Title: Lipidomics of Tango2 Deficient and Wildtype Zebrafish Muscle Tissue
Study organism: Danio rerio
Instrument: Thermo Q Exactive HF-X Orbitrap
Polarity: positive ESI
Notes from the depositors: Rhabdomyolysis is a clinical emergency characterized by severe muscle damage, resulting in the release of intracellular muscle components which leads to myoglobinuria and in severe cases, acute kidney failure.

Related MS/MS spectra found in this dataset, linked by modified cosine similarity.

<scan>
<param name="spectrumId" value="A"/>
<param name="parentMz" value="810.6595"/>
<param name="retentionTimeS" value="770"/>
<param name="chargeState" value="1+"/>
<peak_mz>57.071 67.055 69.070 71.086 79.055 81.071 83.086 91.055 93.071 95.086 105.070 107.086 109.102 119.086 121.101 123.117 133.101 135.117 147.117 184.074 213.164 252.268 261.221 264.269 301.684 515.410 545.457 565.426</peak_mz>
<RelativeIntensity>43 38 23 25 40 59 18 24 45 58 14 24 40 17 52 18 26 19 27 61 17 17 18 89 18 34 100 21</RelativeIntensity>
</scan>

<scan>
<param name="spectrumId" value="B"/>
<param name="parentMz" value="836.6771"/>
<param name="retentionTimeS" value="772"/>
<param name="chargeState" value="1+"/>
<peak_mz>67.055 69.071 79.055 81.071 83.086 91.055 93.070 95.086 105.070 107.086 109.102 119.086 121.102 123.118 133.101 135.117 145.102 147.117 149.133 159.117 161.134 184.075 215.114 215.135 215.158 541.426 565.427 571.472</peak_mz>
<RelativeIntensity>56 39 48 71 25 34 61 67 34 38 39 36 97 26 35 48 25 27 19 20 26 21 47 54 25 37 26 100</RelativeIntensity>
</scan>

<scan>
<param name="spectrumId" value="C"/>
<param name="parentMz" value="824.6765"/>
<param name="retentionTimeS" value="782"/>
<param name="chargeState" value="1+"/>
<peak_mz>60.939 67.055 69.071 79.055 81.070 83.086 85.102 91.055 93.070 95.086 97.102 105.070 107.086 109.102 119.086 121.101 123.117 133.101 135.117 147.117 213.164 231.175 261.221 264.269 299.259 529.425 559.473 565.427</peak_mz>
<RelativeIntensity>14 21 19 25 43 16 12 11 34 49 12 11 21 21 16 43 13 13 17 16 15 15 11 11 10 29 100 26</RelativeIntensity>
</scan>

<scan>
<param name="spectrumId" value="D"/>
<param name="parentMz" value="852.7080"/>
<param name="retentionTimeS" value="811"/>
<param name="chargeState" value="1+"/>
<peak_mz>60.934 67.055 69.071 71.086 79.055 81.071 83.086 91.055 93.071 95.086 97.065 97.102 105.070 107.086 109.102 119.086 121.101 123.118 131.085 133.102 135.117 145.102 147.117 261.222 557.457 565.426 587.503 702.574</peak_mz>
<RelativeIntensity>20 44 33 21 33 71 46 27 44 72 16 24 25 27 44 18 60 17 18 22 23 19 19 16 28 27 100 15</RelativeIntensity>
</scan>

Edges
D - C: 28.031 (+C2H4)
B - C: 12.001 (+C)
D - A: 42.048 (+C3H6)

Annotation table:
C: Lipid: TG 49:7 (C52H86O6, [M+NH4]+). Only the total of carbons and double bonds is known.
D: [M+NH4]+ of TG 51:7, C54H90O6 (rule-based lipid annotation). Only the total of carbons and double bonds is known.
B: [M+NH4]+ of TG 50:8, C53H86O6 (rule-based lipid annotation). Only the total of carbons and double bonds is known.
A: Level 4: C51H88NO6+.
